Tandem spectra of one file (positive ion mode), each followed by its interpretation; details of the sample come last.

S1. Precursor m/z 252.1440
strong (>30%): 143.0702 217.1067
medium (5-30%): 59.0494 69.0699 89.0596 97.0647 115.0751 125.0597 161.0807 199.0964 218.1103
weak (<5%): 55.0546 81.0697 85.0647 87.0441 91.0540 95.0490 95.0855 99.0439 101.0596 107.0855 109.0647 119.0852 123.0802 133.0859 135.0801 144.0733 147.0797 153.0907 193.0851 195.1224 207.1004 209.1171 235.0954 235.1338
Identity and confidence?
Ion C10H22NO6+, likely [M+NH4]+ of C10H18O6; structure open. Eluted at 1.8 min.
Annotated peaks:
m/z 59.0494 C3H7O+
m/z 69.0699 C5H9+
m/z 87.0441 C4H7O2+
m/z 89.0596 C4H9O2+
m/z 97.0647 C6H9O+
m/z 115.0751 C6H11O2+
m/z 125.0597 C7H9O2+
m/z 143.0702 C7H11O3+
m/z 161.0807 C7H13O4+
m/z 199.0964 C10H15O4+
m/z 217.1067 C10H17O5+
Chance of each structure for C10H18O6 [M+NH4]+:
0.13 7-(2,3-dihydroxypropoxy)-7-oxoheptanoic acid, O=C(O)CCCCCC(=O)OCC(O)CO (in silico)
0.05 O=C(O)CCCCCC(=O)OC(CO)CO (in silico)
0.82 other

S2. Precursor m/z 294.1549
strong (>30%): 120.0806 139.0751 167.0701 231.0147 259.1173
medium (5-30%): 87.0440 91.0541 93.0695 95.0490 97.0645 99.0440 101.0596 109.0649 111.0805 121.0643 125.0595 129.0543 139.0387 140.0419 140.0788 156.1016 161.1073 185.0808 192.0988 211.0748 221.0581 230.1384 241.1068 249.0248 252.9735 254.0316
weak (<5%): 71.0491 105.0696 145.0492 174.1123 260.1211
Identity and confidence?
Composition C12H24NO7+; not identified further. Eluted at 1.6 min.
Annotated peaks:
m/z 71.0491 C4H7O+
m/z 87.0440 C4H7O2+
m/z 91.0541 C7H7+
m/z 93.0695 C7H9+
m/z 95.0490 C6H7O+
m/z 97.0645 C6H9O+
m/z 99.0440 C5H7O2+
m/z 101.0596 C5H9O2+
m/z 105.0696 C8H9+
m/z 109.0649 C7H9O+
m/z 111.0805 C7H11O+
m/z 121.0643 C8H9O+
m/z 125.0595 C7H9O2+
m/z 129.0543 C6H9O3+
m/z 139.0387 C7H7O3+
m/z 139.0751 C8H11O2+
m/z 145.0492 C6H9O4+
m/z 156.1016 C8H14NO2+
m/z 167.0701 C9H11O3+
m/z 174.1123 C8H16NO3+
m/z 185.0808 C9H13O4+
m/z 230.1384 C11H20NO4+
m/z 241.1068 C12H17O5+
m/z 259.1173 C12H19O6+

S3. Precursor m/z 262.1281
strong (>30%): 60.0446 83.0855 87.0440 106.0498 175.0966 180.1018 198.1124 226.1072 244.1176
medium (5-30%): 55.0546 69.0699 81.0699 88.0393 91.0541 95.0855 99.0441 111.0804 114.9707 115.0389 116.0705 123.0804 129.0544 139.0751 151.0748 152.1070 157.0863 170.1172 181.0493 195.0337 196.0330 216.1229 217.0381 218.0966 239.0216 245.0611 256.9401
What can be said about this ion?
Ion C11H20NO6+, likely [M+H]+ of C11H19NO6; structure open. Eluted at 1.5 min.
Annotated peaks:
m/z 55.0546 C4H7+
m/z 60.0446 C2H6NO+
m/z 69.0699 C5H9+
m/z 81.0699 C6H9+
m/z 83.0855 C6H11+
m/z 87.0440 C4H7O2+
m/z 88.0393 C3H6NO2+
m/z 91.0541 C7H7+
m/z 95.0855 C7H11+
m/z 99.0441 C5H7O2+
m/z 106.0498 C3H8NO3+
m/z 111.0804 C7H11O+
m/z 115.0389 C5H7O3+
m/z 116.0705 C5H10NO2+
m/z 123.0804 C8H11O+
m/z 129.0544 C6H9O3+
m/z 139.0751 C8H11O2+
m/z 151.0748 C9H11O2+
m/z 152.1070 C9H14NO+
m/z 157.0863 C8H13O3+
m/z 170.1172 C9H16NO2+
m/z 175.0966 C8H15O4+
m/z 180.1018 C10H14NO2+
m/z 181.0493 C9H9O4+
m/z 198.1124 C10H16NO3+
m/z 216.1229 C10H18NO4+
m/z 226.1072 C11H16NO4+
m/z 244.1176 C11H18NO5+
Chance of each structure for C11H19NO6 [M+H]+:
0.18 O=C(O)CCCCCCC(=O)NC(CO)C(=O)O (in silico)
0.82 other

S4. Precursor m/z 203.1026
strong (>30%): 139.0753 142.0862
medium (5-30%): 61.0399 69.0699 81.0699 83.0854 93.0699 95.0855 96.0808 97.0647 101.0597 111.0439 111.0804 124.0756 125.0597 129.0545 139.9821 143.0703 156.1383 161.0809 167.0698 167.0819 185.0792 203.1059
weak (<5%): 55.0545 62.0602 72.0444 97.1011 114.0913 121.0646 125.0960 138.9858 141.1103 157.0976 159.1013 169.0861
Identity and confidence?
Ion C8H15N2O4+, likely [M+H]+ of C8H14N2O4; structure open. Eluted at 1.6 min.
Annotated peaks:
m/z 55.0545 C4H7+
m/z 62.0602 C2H8NO+
m/z 69.0699 C5H9+
m/z 72.0444 C3H6NO+
m/z 81.0699 C6H9+
m/z 83.0854 C6H11+
m/z 93.0699 C7H9+
m/z 95.0855 C7H11+
m/z 96.0808 C6H10N+
m/z 97.0647 C6H9O+
m/z 97.1011 C7H13+
m/z 101.0597 C5H9O2+
m/z 111.0439 C6H7O2+
m/z 111.0804 C7H11O+
m/z 124.0756 C7H10NO+
m/z 125.0597 C7H9O2+
m/z 129.0545 C6H9O3+
m/z 142.0862 C7H12NO2+
m/z 143.0703 C7H11O3+
m/z 157.0976 C7H13N2O2+
m/z 161.0809 C7H13O4+
m/z 167.0819 C8H11N2O2+

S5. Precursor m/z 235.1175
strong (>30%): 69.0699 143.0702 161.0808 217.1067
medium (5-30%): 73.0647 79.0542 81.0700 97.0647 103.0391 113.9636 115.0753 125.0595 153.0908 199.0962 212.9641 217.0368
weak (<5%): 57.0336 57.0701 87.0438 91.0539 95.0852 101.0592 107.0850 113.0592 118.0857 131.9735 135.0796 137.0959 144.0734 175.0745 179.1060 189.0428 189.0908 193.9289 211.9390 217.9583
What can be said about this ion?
Ion C10H19O6+, likely [M+H]+ of C10H18O6; structure open. Eluted at 1.7 min.
Annotated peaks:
m/z 57.0336 C3H5O+
m/z 57.0701 C4H9+
m/z 69.0699 C5H9+
m/z 73.0647 C4H9O+
m/z 79.0542 C6H7+
m/z 81.0700 C6H9+
m/z 97.0647 C6H9O+
m/z 103.0391 C4H7O3+
m/z 115.0753 C6H11O2+
m/z 125.0595 C7H9O2+
m/z 143.0702 C7H11O3+
m/z 153.0908 C9H13O2+
m/z 161.0808 C7H13O4+
m/z 199.0962 C10H15O4+
m/z 217.1067 C10H17O5+
Chance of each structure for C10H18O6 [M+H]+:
0.11 7-(2,3-dihydroxypropoxy)-7-oxoheptanoic acid, O=C(O)CCCCCC(=O)OCC(O)CO (in silico)
0.03 O=C(O)CCCCCC(=O)OC(CO)CO (in silico)
0.86 other

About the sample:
Source given for the study: built environment
Instrument: Q Exactive
Method: C18 positive ESI Q Exactive Plus
Setting: research building
Extract: 50% ethanol
Surface location: stair_handrail
Material: metal surface swab
Study: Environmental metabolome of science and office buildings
